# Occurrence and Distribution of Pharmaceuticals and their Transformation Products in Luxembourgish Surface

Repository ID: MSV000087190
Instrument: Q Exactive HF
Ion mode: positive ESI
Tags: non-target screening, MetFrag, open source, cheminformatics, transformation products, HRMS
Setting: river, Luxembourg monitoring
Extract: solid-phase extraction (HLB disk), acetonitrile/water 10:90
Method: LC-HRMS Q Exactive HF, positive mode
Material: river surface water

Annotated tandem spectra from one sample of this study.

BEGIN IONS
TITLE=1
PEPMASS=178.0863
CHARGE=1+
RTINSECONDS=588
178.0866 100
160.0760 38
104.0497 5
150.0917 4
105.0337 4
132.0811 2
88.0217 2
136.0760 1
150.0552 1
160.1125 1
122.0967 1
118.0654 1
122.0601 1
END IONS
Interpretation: The ion is C10H12NO2+.
Peaks: 178.0866 = precursor; 160.0760 = C10H10NO+; 150.0917 = C9H12NO+; 132.0811 = C9H10N+; 105.0337 = C7H5O+; 104.0497 = C7H6N+

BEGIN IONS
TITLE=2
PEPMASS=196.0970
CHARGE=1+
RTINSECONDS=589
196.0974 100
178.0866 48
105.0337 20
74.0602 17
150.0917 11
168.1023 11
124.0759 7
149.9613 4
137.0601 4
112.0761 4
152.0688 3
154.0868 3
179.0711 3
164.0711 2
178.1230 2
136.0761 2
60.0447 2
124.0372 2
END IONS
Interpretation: Likely formula C10H13NO3 ([M+H]+, ion C10H14NO3+).
Peaks: 196.0974 = precursor; 179.0711 = C10H11O3+; 178.0866 = C10H12NO2+; 168.1023 = C9H14NO2+; 164.0711 = C9H10NO2+; 154.0868 = C8H12NO2+; 150.0917 = C9H12NO+; 137.0601 = C8H9O2+; 136.0761 = C8H10NO+; 124.0759 = C7H10NO+; 112.0761 = C6H10NO+; 105.0337 = C7H5O+; 74.0602 = C3H8NO+; 60.0447 = C2H6NO+

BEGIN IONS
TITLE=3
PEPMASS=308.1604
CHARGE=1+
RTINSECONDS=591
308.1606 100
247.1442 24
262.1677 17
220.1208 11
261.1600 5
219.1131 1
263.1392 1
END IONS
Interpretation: C15H22N3O4+ fits the precursor and fragments; [M+H]+ of C15H21N3O4. Structure not assigned.
Peaks: 308.1606 = precursor; 247.1442 = C14H19N2O2+; 220.1208 = C12H16N2O2+•; 219.1131 = C12H15N2O2+

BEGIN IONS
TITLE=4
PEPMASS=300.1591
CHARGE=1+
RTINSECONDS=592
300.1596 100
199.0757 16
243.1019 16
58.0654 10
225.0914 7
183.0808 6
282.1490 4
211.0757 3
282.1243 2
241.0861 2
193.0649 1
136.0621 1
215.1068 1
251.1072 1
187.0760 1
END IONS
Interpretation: Likely formula C18H21NO3 ([M+H]+, ion C18H22NO3+). Class: Morphinans.
Structure candidates for C18H21NO3 [M+H]+, most likely first: Codeine, COc1ccc2c3c1OC1C(O)C=CC4C(C2)N(C)CCC341 (0.27); COC1=CCC2C3Cc4ccc(O)c5c4C2(CCN3C)C1O5 (0.13); COc1ccc2c3c1OC1C(O)C=CC4C(C)N(C)C2CC341 (0.12); COc1cc2c(c3c1O3)CC1C3C=CC(O)CC23CCN1C (0.09); Pseudocodeine, COc1ccc2c3c1OC1C=CC(O)C4C(C2)N(C)CCC314 (0.08); other (0.31)
Peaks: 300.1596 = precursor; 282.1490 = C18H20NO2+; 243.1019 = C15H15O3+; 241.0861 = C15H13O3+; 225.0914 = C15H13O2+; 215.1068 = C14H15O2+; 211.0757 = C14H11O2+; 199.0757 = C13H11O2+; 183.0808 = C13H11O+; 58.0654 = C3H8N+

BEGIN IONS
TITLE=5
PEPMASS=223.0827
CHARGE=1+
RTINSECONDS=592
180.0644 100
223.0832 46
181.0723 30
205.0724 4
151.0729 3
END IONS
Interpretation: Likely formula C9H10N4O3 ([M+H]+, ion C9H11N4O3+).
Peaks: 223.0832 = precursor; 205.0724 = C9H9N4O2+; 181.0723 = C7H9N4O2+; 180.0644 = C7H8N4O2+•

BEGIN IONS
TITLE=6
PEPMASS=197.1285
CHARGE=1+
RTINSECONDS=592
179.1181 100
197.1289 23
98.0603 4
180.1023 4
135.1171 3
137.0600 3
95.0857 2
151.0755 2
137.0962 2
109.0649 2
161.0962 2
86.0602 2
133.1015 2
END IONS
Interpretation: Likely formula C10H16N2O2 ([M+H]+, ion C10H17N2O2+).
Structure candidates for C10H16N2O2 [M+H]+, most likely first: 7-(1H-imidazol-5-yl)heptanoic acid, O=C(O)CCCCCCc1cnc[nH]1 (0.34); 7-(1H-imidazol-2-yl)heptanoic acid, O=C(O)CCCCCCc1ncc[nH]1 (0.04); other (0.62)
Peaks: 197.1289 = precursor; 179.1181 = C10H15N2O+; 98.0603 = C5H8NO+

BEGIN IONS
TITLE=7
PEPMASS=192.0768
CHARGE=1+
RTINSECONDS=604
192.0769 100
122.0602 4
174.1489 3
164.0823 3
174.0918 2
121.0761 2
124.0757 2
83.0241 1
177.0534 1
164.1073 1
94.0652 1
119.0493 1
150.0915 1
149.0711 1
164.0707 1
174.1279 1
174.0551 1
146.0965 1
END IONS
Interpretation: The ion is C9H10N3O2+.
Peaks: 192.0769 = precursor; 177.0534 = C8H7N3O2+•; 164.0823 = C8H10N3O+; 149.0711 = C8H9N2O+; 124.0757 = C7H10NO+; 122.0602 = C7H8NO+; 121.0761 = C7H9N2+; 119.0493 = C8H7O+; 94.0652 = C6H8N+; 83.0241 = C3H3N2O+

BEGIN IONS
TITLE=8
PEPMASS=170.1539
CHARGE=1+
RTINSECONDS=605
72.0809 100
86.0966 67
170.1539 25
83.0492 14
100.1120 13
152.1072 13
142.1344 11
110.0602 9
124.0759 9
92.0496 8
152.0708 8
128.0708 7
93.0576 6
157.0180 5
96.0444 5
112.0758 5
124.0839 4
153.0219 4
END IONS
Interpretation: The ion is C10H20NO+.
Structure candidates for C10H19NO [M+H]+, most likely first: CC=C(C)C(=O)NCC(C)CC (in silico) (0.05); 3-methyl-N-(3-methylbutyl)but-2-enamide, CC(C)=CC(=O)NCCC(C)C (0.04); CCC(C)CNC(=O)C=C(C)C (in silico) (0.04); other (0.87)
Peaks: 170.1539 = precursor; 112.0758 = C6H10NO+; 100.1120 = C6H14N+; 86.0966 = C5H12N+; 83.0492 = C5H7O+; 72.0809 = C4H10N+
